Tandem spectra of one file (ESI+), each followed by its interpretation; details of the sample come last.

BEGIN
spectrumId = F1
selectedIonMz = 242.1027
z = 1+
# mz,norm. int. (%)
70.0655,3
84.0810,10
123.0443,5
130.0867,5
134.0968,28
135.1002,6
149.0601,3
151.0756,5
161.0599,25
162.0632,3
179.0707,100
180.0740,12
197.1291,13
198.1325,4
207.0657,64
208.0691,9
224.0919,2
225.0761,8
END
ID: Composition C11H16NO5+; not identified further. Elutes at 105 s.
Assigned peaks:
- 225.0761 = C11H13O5+ loss of NH3
- 207.0657 = C11H11O4+ loss of H2O + NH3
- 179.0707 = C10H11O3+ loss of CH5NO2
- 161.0599 = C10H9O2+ loss of CH7NO3
- 151.0756 = C9H11O2+ loss of C2H5NO3
- 123.0443 = C7H7O2+

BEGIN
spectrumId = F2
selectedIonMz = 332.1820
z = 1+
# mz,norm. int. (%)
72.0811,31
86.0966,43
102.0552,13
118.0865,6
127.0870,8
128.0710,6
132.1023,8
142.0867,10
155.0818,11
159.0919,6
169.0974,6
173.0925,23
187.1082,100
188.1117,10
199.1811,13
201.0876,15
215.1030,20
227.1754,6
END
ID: C14H26N3O6+; most likely C14H25N3O6 as [M+H]+. No structure assigned. Elutes at 63 s.
Assigned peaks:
- 227.1754 = C12H23N2O2+
- 215.1030 = C9H15N2O4+
- 201.0876 = C8H13N2O4+
- 199.1811 = C11H23N2O+
- 187.1082 = C8H15N2O3+
- 173.0925 = C7H13N2O3+
- 169.0974 = C8H13N2O2+
- 159.0919 = C10H11N2+
- 155.0818 = C7H11N2O2+
- 142.0867 = C7H12NO2+
- 132.1023 = C6H14NO2+
- 128.0710 = C6H10NO2+
- 127.0870 = C6H11N2O+
- 118.0865 = C5H12NO2+
- 102.0552 = C4H8NO2+
- 86.0966 = C5H12N+
- 72.0811 = C4H10N+
Possible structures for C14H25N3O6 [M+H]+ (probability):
- Asp-Val-Val, CC(C)C(NC(=O)C(NC(=O)C(N)CC(=O)O)C(C)C)C(=O)O 0.15
- something else 0.85

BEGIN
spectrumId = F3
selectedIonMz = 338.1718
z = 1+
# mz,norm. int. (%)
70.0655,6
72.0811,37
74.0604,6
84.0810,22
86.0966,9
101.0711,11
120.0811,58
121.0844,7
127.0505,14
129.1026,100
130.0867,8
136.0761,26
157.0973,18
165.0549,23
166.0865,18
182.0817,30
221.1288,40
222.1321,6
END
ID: C16H24N3O5+; most likely C16H23N3O5 as [M+H]+. No structure assigned. Elutes at 69 s.
Assigned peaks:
- 221.1288 = C12H17N2O2+
- 182.0817 = C9H12NO3+
- 166.0865 = C9H12NO2+
- 165.0549 = C9H9O3+
- 157.0973 = C7H13N2O2+
- 136.0761 = C8H10NO+
- 130.0867 = C6H12NO2+
- 129.1026 = C6H13N2O+
- 127.0505 = C5H7N2O2+
- 120.0811 = C8H10N+
- 101.0711 = C4H9N2O+
- 86.0966 = C5H12N+
- 84.0810 = C5H10N+
- 74.0604 = C3H8NO+
- 72.0811 = C4H10N+
- 70.0655 = C4H8N+
Possible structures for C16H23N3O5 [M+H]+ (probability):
- Gly-Val-Tyr, CC(C)C(NC(=O)CN)C(=O)NC(Cc1ccc(O)cc1)C(=O)O 0.19
- Val-Gly-Tyr, CC(C)C(N)C(=O)NCC(=O)NC(Cc1ccc(O)cc1)C(=O)O 0.04
- something else 0.77

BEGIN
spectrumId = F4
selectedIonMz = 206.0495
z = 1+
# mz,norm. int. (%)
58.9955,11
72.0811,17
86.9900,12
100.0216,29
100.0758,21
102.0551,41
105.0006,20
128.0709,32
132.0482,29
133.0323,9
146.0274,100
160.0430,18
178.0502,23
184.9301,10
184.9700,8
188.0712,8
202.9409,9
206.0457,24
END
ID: C7H12NO4S+; most likely C7H11NO4S as [M+H]+. No structure assigned. Class: Carboxylic acids and derivatives. Elutes at 93 s.
Assigned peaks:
- 160.0430 = C6H10NO2S+ loss of CH2O2
- 146.0274 = C5H8NO2S+ loss of C2H4O2
- 133.0323 = C5H9O2S+ loss of C2H3NO2
- 132.0482 = C5H10NOS+ loss of C2H2O3
- 128.0709 = C6H10NO2+ loss of CH2O2S
- 105.0006 = C3H5O2S+
- 102.0551 = C4H8NO2+
- 100.0758 = C5H10NO+
- 100.0216 = C4H6NS+
- 86.9900 = C3H3OS+
- 72.0811 = C4H10N+
- 58.9955 = C2H3S+

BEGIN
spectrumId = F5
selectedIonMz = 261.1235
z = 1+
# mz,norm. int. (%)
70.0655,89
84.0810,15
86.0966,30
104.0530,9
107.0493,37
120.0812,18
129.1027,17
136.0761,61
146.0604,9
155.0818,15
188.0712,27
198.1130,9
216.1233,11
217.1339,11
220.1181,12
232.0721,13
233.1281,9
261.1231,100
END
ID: cyclo(tyrosyl-prolyl), O=C1NC(Cc2ccc(O)cc2)C(=O)N2CCCC12 or a close isomer (C14H16N2O3, [M+H]+). Elutes at 91 s.
Assigned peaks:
- 261.1231 = C14H17N2O3+ (precursor)
- 233.1281 = C13H17N2O2+ loss of CO
- 217.1339 = C13H17N2O+ loss of CO2
- 188.0712 = C11H10NO2+ loss of C3H7NO
- 155.0818 = C7H11N2O2+
- 146.0604 = C9H8NO+
- 136.0761 = C8H10NO+
- 129.1027 = C6H13N2O+
- 120.0812 = C8H10N+
- 107.0493 = C7H7O+
- 86.0966 = C5H12N+
- 84.0810 = C5H10N+
- 70.0655 = C4H8N+
Possible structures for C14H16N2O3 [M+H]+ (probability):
- cyclo(tyrosyl-prolyl), O=C1NC(Cc2ccc(O)cc2)C(=O)N2CCCC12 1.00
- something else 0.00

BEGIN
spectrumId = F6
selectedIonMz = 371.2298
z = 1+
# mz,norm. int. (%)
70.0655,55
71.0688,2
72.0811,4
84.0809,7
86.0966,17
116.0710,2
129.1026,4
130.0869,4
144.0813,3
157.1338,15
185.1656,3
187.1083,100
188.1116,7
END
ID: C17H31N4O5+; most likely C17H30N4O5 as [M+H]+. No structure assigned. Class: Polypeptides. Elutes at 90 s.
Assigned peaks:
- 187.1083 = C8H15N2O3+
- 157.1338 = C8H17N2O+
- 130.0869 = C6H12NO2+
- 86.0966 = C5H12N+
- 84.0809 = C5H10N+
- 72.0811 = C4H10N+
- 70.0655 = C4H8N+

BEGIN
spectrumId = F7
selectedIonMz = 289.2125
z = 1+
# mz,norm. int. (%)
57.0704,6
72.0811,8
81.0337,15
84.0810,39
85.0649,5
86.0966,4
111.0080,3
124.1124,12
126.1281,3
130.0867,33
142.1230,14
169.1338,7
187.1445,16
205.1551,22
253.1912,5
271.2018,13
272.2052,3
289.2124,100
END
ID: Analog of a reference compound (CC(=O)NC(CCCCNC(C)CO)C(=O)O); mass difference +42.0470, +C3H6. (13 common, 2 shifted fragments) So [M+H]+ of C14H28N2O4. Treat the relationship as a lead only. Elutes at 71 s.
Assigned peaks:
- 289.2124 = C14H29N2O4+ (precursor)
- 271.2018 = C14H27N2O3+ loss of H2O
- 253.1912 = C14H25N2O2+ loss of 2 H2O
- 205.1551 = C9H21N2O3+ loss of C5H8O
- 187.1445 = C9H19N2O2+
- 169.1338 = C9H17N2O+
- 142.1230 = C8H16NO+
- 130.0867 = C6H12NO2+
- 126.1281 = C8H16N+
- 124.1124 = C8H14N+
- 86.0966 = C5H12N+
- 84.0810 = C5H10N+

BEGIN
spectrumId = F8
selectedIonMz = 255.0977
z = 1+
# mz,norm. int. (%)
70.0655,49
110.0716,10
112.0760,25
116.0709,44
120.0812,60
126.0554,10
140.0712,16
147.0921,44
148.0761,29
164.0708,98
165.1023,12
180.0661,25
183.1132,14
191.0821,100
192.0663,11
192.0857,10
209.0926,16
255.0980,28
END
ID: Composition C11H15N2O5+; not identified further. Elutes at 79 s.
Assigned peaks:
- 255.0980 = C11H15N2O5+ (precursor)
- 209.0926 = C10H13N2O3+ loss of CH2O2
- 192.0663 = C10H10NO3+ loss of CH5NO2
- 191.0821 = C10H11N2O2+ loss of CH2O2 + H2O
- 183.1132 = C9H15N2O2+ loss of C2O3
- 180.0661 = C9H10NO3+ loss of C2H5NO2
- 165.1023 = C9H13N2O+ loss of C2H2O4
- 164.0708 = C9H10NO2+ loss of C2H5NO3
- 148.0761 = C9H10NO+
- 147.0921 = C9H11N2+
- 140.0712 = C7H10NO2+
- 126.0554 = C6H8NO2+
- 120.0812 = C8H10N+
- 116.0709 = C5H10NO2+
- 112.0760 = C6H10NO+
- 70.0655 = C4H8N+

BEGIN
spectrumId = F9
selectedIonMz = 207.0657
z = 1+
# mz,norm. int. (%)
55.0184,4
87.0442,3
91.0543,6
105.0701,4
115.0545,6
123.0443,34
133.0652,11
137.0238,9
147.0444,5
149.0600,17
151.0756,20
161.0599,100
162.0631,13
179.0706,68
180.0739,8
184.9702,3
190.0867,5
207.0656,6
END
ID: Composition C11H11O4+; not identified further. Elutes at 103 s.
Assigned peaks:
- 207.0656 = C11H11O4+ (precursor)
- 179.0706 = C10H11O3+ loss of CO
- 161.0599 = C10H9O2+ loss of CH2O2
- 151.0756 = C9H11O2+ loss of C2O2
- 149.0600 = C9H9O2+ loss of C2H2O2
- 147.0444 = C9H7O2+ loss of C2H4O2
- 137.0238 = C7H5O3+ loss of C4H6O
- 133.0652 = C9H9O+ loss of C2H2O3
- 123.0443 = C7H7O2+ loss of C4H4O2
- 115.0545 = C9H7+ loss of C2H4O4
- 105.0701 = C8H9+
- 91.0543 = C7H7+
- 55.0184 = C3H3O+

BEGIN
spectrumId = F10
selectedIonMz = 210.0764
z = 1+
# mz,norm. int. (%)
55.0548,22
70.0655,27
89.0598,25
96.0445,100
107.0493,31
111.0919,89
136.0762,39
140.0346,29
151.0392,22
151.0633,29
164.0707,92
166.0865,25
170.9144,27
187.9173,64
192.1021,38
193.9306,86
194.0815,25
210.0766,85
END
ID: Composition C10H12NO4+; not identified further. Elutes at 63 s.
Assigned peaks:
- 210.0766 = C10H12NO4+ (precursor)
- 166.0865 = C9H12NO2+ loss of CO2
- 164.0707 = C9H10NO2+ loss of CH2O2
- 151.0633 = C8H9NO2+•
- 151.0392 = C8H7O3+ loss of C2H5NO
- 140.0346 = C6H6NO3+ loss of C4H6O
- 136.0762 = C8H10NO+ loss of C2H2O3
- 107.0493 = C7H7O+
- 96.0445 = C5H6NO+
- 89.0598 = C4H9O2+
- 70.0655 = C4H8N+
- 55.0548 = C4H7+

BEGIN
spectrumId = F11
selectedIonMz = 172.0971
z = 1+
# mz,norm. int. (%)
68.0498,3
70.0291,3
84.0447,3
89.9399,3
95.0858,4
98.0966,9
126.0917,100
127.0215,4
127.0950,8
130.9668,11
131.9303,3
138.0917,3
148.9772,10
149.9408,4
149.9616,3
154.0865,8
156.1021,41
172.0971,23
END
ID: C8H14NO3+; most likely C8H13NO3 as [M+H]+. No structure assigned. Elutes at 97 s.
Assigned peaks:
- 172.0971 = C8H14NO3+ (precursor)
- 154.0865 = C8H12NO2+ loss of H2O
- 126.0917 = C7H12NO+ loss of CH2O2
- 98.0966 = C6H12N+ loss of C2H2O3

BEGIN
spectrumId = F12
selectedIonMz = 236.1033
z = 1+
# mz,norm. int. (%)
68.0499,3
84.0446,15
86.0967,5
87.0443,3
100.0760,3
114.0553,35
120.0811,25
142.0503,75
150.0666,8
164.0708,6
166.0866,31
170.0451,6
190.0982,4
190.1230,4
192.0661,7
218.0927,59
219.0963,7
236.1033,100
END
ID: C11H14N3O3+; most likely C11H13N3O3 as [M+H]+. No structure assigned. Elutes at 66 s.
Assigned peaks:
- 236.1033 = C11H14N3O3+ (precursor)
- 218.0927 = C11H12N3O2+ loss of H2O
- 192.0661 = C10H10NO3+ loss of CH4N2
- 190.0982 = C10H12N3O+ loss of CH2O2
- 166.0866 = C9H12NO2+ loss of C2H2N2O
- 164.0708 = C9H10NO2+ loss of C2H4N2O
- 150.0666 = C7H8N3O+ loss of C4H6O2
- 142.0503 = C6H8NO3+ loss of C5H6N2
- 120.0811 = C8H10N+
- 114.0553 = C5H8NO2+
- 100.0760 = C5H10NO+
- 87.0443 = C4H7O2+
- 84.0446 = C4H6NO+
Possible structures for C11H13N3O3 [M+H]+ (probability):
- 4-[(2-oxo-1,3-dihydrobenzimidazol-5-yl)amino]butanoic acid, O=C(O)CCCNc1ccc2[nH]c(=O)[nH]c2c1 0.17
- something else 0.83

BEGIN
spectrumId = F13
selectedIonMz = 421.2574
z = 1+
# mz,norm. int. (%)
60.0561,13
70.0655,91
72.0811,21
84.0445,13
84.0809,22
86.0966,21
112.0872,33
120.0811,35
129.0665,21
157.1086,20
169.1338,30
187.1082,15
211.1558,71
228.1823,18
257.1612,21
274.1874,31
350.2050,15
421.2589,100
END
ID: C20H33N6O4+; most likely C20H32N6O4 as [M+H]+. No structure assigned. Elutes at 96 s.
Assigned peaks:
- 421.2589 = C20H33N6O4+ (precursor)
- 274.1874 = C11H24N5O3+
- 257.1612 = C11H21N4O3+
- 228.1823 = C10H22N5O+
- 211.1558 = C10H19N4O+
- 187.1082 = C8H15N2O3+
- 169.1338 = C9H17N2O+
- 157.1086 = C6H13N4O+
- 129.0665 = C5H9N2O2+
- 120.0811 = C8H10N+
- 112.0872 = C5H10N3+
- 86.0966 = C5H12N+
- 84.0809 = C5H10N+
- 84.0445 = C4H6NO+
- 72.0811 = C4H10N+
- 70.0655 = C4H8N+
Possible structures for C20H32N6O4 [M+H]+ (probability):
- Arg-Val-Phe, CC(C)C(NC(=O)C(N)CCCN=C(N)N)C(=O)NC(Cc1ccccc1)C(=O)O 0.49
- something else 0.51

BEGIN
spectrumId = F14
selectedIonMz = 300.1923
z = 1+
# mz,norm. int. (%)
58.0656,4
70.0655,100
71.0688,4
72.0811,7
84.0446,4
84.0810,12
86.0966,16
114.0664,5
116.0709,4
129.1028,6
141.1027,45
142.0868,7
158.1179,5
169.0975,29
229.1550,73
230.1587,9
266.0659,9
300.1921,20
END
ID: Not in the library, but it fragments like diprotin A (CCC(C)C(N)C(=O)N1CCCC1C(=O)NC(C(=O)O)C(C)CC) offset by -42.0470 = -C3H6. (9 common, 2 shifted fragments) That gives C14H25N3O4 ([M+H]+). The formula is firmer than the structure. Elutes at 66 s.
Assigned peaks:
- 300.1921 = C14H26N3O4+ (precursor)
- 229.1550 = C11H21N2O3+ loss of C3H5NO
- 169.0975 = C8H13N2O2+
- 141.1027 = C7H13N2O+
- 129.1028 = C6H13N2O+
- 116.0709 = C5H10NO2+
- 86.0966 = C5H12N+
- 84.0810 = C5H10N+
- 84.0446 = C4H6NO+
- 72.0811 = C4H10N+
- 70.0655 = C4H8N+

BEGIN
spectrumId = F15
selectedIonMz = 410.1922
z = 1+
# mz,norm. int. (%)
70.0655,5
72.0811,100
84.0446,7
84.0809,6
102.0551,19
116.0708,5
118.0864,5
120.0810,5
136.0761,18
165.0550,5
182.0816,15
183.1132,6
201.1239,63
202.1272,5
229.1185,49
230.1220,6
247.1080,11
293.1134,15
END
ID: C19H28N3O7+; most likely C19H27N3O7 as [M+H]+. No structure assigned. Elutes at 96 s.
Assigned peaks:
- 293.1134 = C14H17N2O5+
- 247.1080 = C13H15N2O3+
- 229.1185 = C10H17N2O4+
- 201.1239 = C9H17N2O3+
- 183.1132 = C9H15N2O2+
- 182.0816 = C9H12NO3+
- 165.0550 = C9H9O3+
- 136.0761 = C8H10NO+
- 120.0810 = C8H10N+
- 118.0864 = C5H12NO2+
- 116.0708 = C5H10NO2+
- 102.0551 = C4H8NO2+
- 84.0809 = C5H10N+
- 84.0446 = C4H6NO+
- 72.0811 = C4H10N+
- 70.0655 = C4H8N+
Possible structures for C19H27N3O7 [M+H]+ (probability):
- Val-Glu-Tyr, CC(C)C(N)C(=O)NC(CCC(=O)O)C(=O)NC(Cc1ccc(O)cc1)C(=O)O 0.44
- Glu-Val-Tyr, CC(C)C(NC(=O)C(N)CCC(=O)O)C(=O)NC(Cc1ccc(O)cc1)C(=O)O 0.05
- something else 0.51

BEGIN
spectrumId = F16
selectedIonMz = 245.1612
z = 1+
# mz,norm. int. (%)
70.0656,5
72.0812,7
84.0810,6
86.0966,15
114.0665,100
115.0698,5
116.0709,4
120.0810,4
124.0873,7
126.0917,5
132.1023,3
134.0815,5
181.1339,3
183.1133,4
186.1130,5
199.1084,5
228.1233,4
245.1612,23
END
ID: C10H21N4O3+; most likely C10H20N4O3 as [M+H]+. No structure assigned. Elutes at 67 s.
Assigned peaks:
- 245.1612 = C10H21N4O3+ (precursor)
- 199.1084 = C9H15N2O3+ loss of CH6N2
- 186.1130 = C9H16NO3+ loss of CH5N3
- 183.1133 = C9H15N2O2+ loss of CH6N2O
- 134.0815 = C5H12NO3+
- 126.0917 = C7H12NO+
- 124.0873 = C6H10N3+
- 114.0665 = C4H8N3O+
- 86.0966 = C5H12N+
- 84.0810 = C5H10N+
- 72.0812 = C4H10N+
- 70.0656 = C4H8N+
Possible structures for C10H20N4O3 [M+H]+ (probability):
- CCC(C)C(NC(=O)CN(C)C(=N)N)C(=O)O 0.06
- CC(C)CC(NC(=O)CN(C)C(=N)N)C(=O)O 0.05
- something else 0.89

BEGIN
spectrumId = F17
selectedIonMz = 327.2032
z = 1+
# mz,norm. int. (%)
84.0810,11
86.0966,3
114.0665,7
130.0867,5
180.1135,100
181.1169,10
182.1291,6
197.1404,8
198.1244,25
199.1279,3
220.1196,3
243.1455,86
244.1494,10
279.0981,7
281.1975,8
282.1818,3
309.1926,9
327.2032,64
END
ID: Best ion formula, uncertain: C15H27N4O4+. Class: Carboxylic acids and derivatives. Elutes at 85 s.
Assigned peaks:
- 327.2032 = C15H27N4O4+ (precursor)
- 309.1926 = C15H25N4O3+ loss of H2O
- 281.1975 = C14H25N4O2+ loss of CH2O2
- 243.1455 = C10H19N4O3+ loss of C5H8O
- 198.1244 = C9H16N3O2+
- 197.1404 = C9H17N4O+
- 182.1291 = C9H16N3O+
- 180.1135 = C9H14N3O+
- 130.0867 = C6H12NO2+
- 114.0665 = C4H8N3O+
- 84.0810 = C5H10N+

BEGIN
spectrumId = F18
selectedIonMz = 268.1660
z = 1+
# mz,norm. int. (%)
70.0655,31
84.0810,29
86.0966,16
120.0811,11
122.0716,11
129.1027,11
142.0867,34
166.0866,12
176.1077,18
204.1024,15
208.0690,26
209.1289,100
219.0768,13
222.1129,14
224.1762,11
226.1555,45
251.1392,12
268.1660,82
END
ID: Best ion formula, uncertain: C13H22N3O3+. Elutes at 75 s.
Assigned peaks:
- 268.1660 = C13H22N3O3+ (precursor)
- 251.1392 = C13H19N2O3+ loss of NH3
- 226.1555 = C11H20N3O2+ loss of C2H2O
- 224.1762 = C12H22N3O+ loss of CO2
- 222.1129 = C12H16NO3+ loss of CH6N2
- 209.1289 = C11H17N2O2+ loss of C2H5NO
- 204.1024 = C12H14NO2+ loss of CH8N2O
- 176.1077 = C11H14NO+ loss of C2H8N2O2
- 166.0866 = C9H12NO2+
- 142.0867 = C7H12NO2+
- 129.1027 = C6H13N2O+
- 122.0716 = C6H8N3+
- 120.0811 = C8H10N+
- 86.0966 = C5H12N+
- 84.0810 = C5H10N+
- 70.0655 = C4H8N+

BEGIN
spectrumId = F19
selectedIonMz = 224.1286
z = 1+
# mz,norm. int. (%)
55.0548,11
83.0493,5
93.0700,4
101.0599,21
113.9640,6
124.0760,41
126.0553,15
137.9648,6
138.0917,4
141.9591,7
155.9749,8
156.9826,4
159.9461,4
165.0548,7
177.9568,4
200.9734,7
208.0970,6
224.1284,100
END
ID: Composition C12H18NO3+; not identified further. Elutes at 93 s.
Assigned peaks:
- 224.1284 = C12H18NO3+ (precursor)
- 208.0970 = C11H14NO3+ loss of CH4
- 165.0548 = C9H9O3+ loss of C3H9N
- 138.0917 = C8H12NO+ loss of C4H6O2
- 126.0553 = C6H8NO2+ loss of C6H10O
- 124.0760 = C7H10NO+
- 101.0599 = C5H9O2+
- 93.0700 = C7H9+
- 83.0493 = C5H7O+
- 55.0548 = C4H7+

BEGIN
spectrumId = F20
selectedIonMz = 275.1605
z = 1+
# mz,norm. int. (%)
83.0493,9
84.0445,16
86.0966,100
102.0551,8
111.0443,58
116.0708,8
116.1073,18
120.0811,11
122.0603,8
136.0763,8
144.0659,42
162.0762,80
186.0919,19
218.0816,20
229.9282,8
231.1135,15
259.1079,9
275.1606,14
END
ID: C12H23N2O5+; most likely C12H22N2O5 as [M+H]+. No structure assigned. Class: Carboxylic acids and derivatives. Elutes at 96 s.
Assigned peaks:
- 275.1606 = C12H23N2O5+ (precursor)
- 186.0919 = C12H12NO+ loss of H11NO4
- 162.0762 = C6H12NO4+
- 144.0659 = C6H10NO3+
- 136.0763 = C8H10NO+
- 122.0603 = C7H8NO+
- 120.0811 = C8H10N+
- 116.1073 = C6H14NO+
- 116.0708 = C5H10NO2+
- 111.0443 = C6H7O2+
- 102.0551 = C4H8NO2+
- 86.0966 = C5H12N+
- 84.0445 = C4H6NO+
- 83.0493 = C5H7O+
Possible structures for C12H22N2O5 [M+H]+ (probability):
- 2-[[(2S)-2-amino-4-methylpentanoyl]amino]hexanedioic acid, CC(C)CC(N)C(=O)NC(CCCC(=O)O)C(=O)O (in silico) 0.09
- COC(=O)C(CCC(=O)O)NC(=O)C(N)CC(C)C (in silico) 0.03
- something else 0.88

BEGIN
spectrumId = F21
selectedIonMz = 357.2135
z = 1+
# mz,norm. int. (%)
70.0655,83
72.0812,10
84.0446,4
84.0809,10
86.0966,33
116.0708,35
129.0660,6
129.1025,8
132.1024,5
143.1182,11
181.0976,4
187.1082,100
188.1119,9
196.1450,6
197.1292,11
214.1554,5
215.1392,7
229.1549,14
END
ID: C16H29N4O5+; most likely C16H28N4O5 as [M+H]+. No structure assigned. Elutes at 104 s.
Assigned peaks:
- 229.1549 = C11H21N2O3+
- 215.1392 = C10H19N2O3+
- 214.1554 = C10H20N3O2+
- 197.1292 = C10H17N2O2+
- 196.1450 = C10H18N3O+
- 187.1082 = C8H15N2O3+
- 143.1182 = C7H15N2O+
- 132.1024 = C6H14NO2+
- 129.1025 = C6H13N2O+
- 129.0660 = C5H9N2O2+
- 116.0708 = C5H10NO2+
- 86.0966 = C5H12N+
- 84.0809 = C5H10N+
- 72.0812 = C4H10N+
- 70.0655 = C4H8N+

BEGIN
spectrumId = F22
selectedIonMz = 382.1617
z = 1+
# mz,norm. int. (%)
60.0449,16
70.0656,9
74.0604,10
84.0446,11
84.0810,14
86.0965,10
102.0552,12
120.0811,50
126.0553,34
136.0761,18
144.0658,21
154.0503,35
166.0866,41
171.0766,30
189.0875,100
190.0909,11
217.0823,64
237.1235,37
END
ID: C17H24N3O7+; most likely C17H23N3O7 as [M+H]+. No structure assigned. Elutes at 100 s.
Assigned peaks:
- 237.1235 = C12H17N2O3+
- 217.0823 = C8H13N2O5+
- 189.0875 = C7H13N2O4+
- 171.0766 = C7H11N2O3+
- 166.0866 = C9H12NO2+
- 154.0503 = C7H8NO3+
- 144.0658 = C6H10NO3+
- 136.0761 = C8H10NO+
- 126.0553 = C6H8NO2+
- 120.0811 = C8H10N+
- 102.0552 = C4H8NO2+
- 86.0965 = C5H12N+
- 84.0810 = C5H10N+
- 84.0446 = C4H6NO+
- 74.0604 = C3H8NO+
- 70.0656 = C4H8N+
- 60.0449 = C2H6NO+
Possible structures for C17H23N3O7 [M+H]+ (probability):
- Ser-Glu-Phe, NC(CO)C(=O)NC(CCC(=O)O)C(=O)NC(Cc1ccccc1)C(=O)O 0.48
- something else 0.52

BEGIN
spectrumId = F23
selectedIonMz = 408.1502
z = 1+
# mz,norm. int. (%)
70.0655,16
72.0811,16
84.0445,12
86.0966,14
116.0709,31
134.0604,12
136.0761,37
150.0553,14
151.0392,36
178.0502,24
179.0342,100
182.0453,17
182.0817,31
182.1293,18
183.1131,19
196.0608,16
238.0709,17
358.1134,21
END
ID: C16H26NO11+; most likely C16H25NO11 as [M+H]+. No structure assigned. Elutes at 70 s.
Assigned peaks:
- 358.1134 = C15H20NO9+ loss of CH6O2
- 196.0608 = C9H10NO4+
- 182.0817 = C9H12NO3+
- 182.0453 = C8H8NO4+
- 179.0342 = C9H7O4+
- 178.0502 = C9H8NO3+
- 151.0392 = C8H7O3+
- 150.0553 = C8H8NO2+
- 136.0761 = C8H10NO+
- 134.0604 = C8H8NO+
- 116.0709 = C5H10NO2+
- 86.0966 = C5H12N+
- 84.0445 = C4H6NO+
- 72.0811 = C4H10N+
- 70.0655 = C4H8N+
Possible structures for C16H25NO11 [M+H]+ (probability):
- COC1(C(=O)O)CC(O)C(NC(C)=O)C(C(OC(C)=O)C(O)COC(C)=O)O1 (in silico) 0.06
- COC1(C(=O)O)CC(OC(C)=O)C(NC(C)=O)C(C(O)C(O)COC(C)=O)O1 0.03
- COC(COC(C)=O)C(OC(C)=O)C1OC(O)(C(=O)O)CC(O)C1NC(C)=O (in silico) 0.03
- something else 0.88

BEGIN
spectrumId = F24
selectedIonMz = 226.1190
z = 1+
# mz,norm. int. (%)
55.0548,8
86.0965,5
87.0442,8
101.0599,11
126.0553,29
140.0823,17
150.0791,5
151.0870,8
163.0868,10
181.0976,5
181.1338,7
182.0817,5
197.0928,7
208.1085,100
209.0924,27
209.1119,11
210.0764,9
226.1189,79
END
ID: C10H16N3O3+; most likely C10H15N3O3 as [M+H]+. No structure assigned. Elutes at 73 s.
Assigned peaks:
- 226.1189 = C10H16N3O3+ (precursor)
- 209.0924 = C10H13N2O3+ loss of NH3
- 208.1085 = C10H14N3O2+ loss of H2O
- 197.0928 = C9H13N2O3+ loss of CH3N
- 182.0817 = C9H12NO3+ loss of CH4N2
- 181.0976 = C9H13N2O2+ loss of CH3NO
- 163.0868 = C9H11N2O+ loss of CH5NO2
- 151.0870 = C8H11N2O+ loss of C2H5NO2
- 140.0823 = C6H10N3O+ loss of C4H6O2
- 126.0553 = C6H8NO2+
- 101.0599 = C5H9O2+
- 87.0442 = C4H7O2+
- 86.0965 = C5H12N+
- 55.0548 = C4H7+

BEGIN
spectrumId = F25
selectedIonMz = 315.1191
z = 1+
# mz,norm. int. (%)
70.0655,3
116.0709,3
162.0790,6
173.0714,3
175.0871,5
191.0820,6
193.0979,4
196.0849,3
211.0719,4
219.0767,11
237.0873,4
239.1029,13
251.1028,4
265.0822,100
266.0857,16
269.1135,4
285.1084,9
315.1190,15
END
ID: C13H19N2O7+; most likely C13H18N2O7 as [M+H]+. No structure assigned. Elutes at 74 s.
Assigned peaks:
- 315.1190 = C13H19N2O7+ (precursor)
- 285.1084 = C12H17N2O6+ loss of CH2O
- 269.1135 = C12H17N2O5+ loss of CH2O2
- 265.0822 = C12H13N2O5+ loss of CH6O2
- 239.1029 = C11H15N2O4+ loss of C2H4O3
- 237.0873 = C11H13N2O4+ loss of C2H6O3
- 219.0767 = C11H11N2O3+ loss of C2H8O4
- 211.0719 = C9H11N2O4+
- 191.0820 = C10H11N2O2+
- 175.0871 = C10H11N2O+
Possible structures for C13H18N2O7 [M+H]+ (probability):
- COC1=C(NC(CO)C(=O)O)C=C(CO)CC1=NCC(=O)O (in silico) 0.11
- something else 0.89

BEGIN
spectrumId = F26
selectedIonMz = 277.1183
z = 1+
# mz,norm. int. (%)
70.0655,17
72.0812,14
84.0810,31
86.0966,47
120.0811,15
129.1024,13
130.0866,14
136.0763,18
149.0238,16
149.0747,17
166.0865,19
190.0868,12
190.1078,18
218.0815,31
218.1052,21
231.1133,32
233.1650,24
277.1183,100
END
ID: Best ion formula, uncertain: C14H17N2O4+. Elutes at 99 s.
Assigned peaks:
- 277.1183 = C14H17N2O4+ (precursor)
- 231.1133 = C13H15N2O2+ loss of CH2O2
- 218.1052 = C12H14N2O2+•
- 218.0815 = C12H12NO3+ loss of C2H5NO
- 190.0868 = C11H12NO2+ loss of C3H5NO2
- 166.0865 = C9H12NO2+
- 149.0238 = C8H5O3+
- 136.0763 = C8H10NO+
- 130.0866 = C6H12NO2+
- 129.1024 = C6H13N2O+
- 120.0811 = C8H10N+
- 86.0966 = C5H12N+
- 84.0810 = C5H10N+
- 72.0812 = C4H10N+
- 70.0655 = C4H8N+

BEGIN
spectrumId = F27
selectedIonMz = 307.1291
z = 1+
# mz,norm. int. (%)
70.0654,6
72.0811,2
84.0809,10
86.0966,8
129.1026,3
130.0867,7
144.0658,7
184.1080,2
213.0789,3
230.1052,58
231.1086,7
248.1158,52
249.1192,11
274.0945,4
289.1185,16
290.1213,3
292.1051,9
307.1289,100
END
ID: Best ion formula, uncertain: C15H19N2O5+. Elutes at 93 s.
Assigned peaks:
- 307.1289 = C15H19N2O5+ (precursor)
- 292.1051 = C14H16N2O5+•
- 289.1185 = C15H17N2O4+ loss of H2O
- 248.1158 = C13H16N2O3+•
- 230.1052 = C13H14N2O2+•
- 144.0658 = C6H10NO3+
- 130.0867 = C6H12NO2+
- 129.1026 = C6H13N2O+
- 86.0966 = C5H12N+
- 84.0809 = C5H10N+
- 72.0811 = C4H10N+
- 70.0654 = C4H8N+

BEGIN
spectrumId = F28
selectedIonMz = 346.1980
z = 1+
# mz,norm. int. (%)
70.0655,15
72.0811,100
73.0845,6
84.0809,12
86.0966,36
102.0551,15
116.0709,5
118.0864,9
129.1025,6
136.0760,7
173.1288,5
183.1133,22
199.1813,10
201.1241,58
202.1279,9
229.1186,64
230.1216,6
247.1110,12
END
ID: C15H28N3O6+; most likely C15H27N3O6 as [M+H]+. No structure assigned. Elutes at 88 s.
Assigned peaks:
- 229.1186 = C10H17N2O4+
- 201.1241 = C9H17N2O3+
- 199.1813 = C11H23N2O+
- 183.1133 = C9H15N2O2+
- 173.1288 = C8H17N2O2+
- 136.0760 = C8H10NO+
- 129.1025 = C6H13N2O+
- 118.0864 = C5H12NO2+
- 116.0709 = C5H10NO2+
- 102.0551 = C4H8NO2+
- 86.0966 = C5H12N+
- 84.0809 = C5H10N+
- 72.0811 = C4H10N+
- 70.0655 = C4H8N+

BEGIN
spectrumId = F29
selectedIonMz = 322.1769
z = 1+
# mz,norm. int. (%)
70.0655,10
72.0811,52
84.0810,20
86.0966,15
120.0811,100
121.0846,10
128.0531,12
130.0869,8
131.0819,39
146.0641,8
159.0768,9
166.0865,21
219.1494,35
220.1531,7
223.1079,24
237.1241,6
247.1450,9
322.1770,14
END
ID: C16H24N3O4+; most likely C16H23N3O4 as [M+H]+. No structure assigned. Elutes at 91 s.
Assigned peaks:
- 322.1770 = C16H24N3O4+ (precursor)
- 247.1450 = C14H19N2O2+ loss of C2H5NO2
- 237.1241 = C12H17N2O3+ loss of C4H7NO
- 223.1079 = C11H15N2O3+ loss of C5H9NO
- 219.1494 = C13H19N2O+
- 166.0865 = C9H12NO2+
- 159.0768 = C6H11N2O3+
- 131.0819 = C5H11N2O2+
- 130.0869 = C6H12NO2+
- 120.0811 = C8H10N+
- 86.0966 = C5H12N+
- 84.0810 = C5H10N+
- 72.0811 = C4H10N+
- 70.0655 = C4H8N+
Possible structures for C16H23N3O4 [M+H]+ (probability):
- Val-Phe-Gly, CC(C)C(N)C(=O)NC(Cc1ccccc1)C(=O)NCC(=O)O 0.24
- something else 0.76

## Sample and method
Species: Homo sapiens
Acquired on: Q Exactive
Preparation in this study: Feces extracted with methanol-water (1:1), sulfadimethoxine internal standard; reverse phase C18 LC, Q Exactive, electrospray positive mode.
Extract: methanol-water (1:1)
Material: feces
Material form: lyophilized
Method: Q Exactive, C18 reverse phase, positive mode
Treatment: omnivore diet
Project: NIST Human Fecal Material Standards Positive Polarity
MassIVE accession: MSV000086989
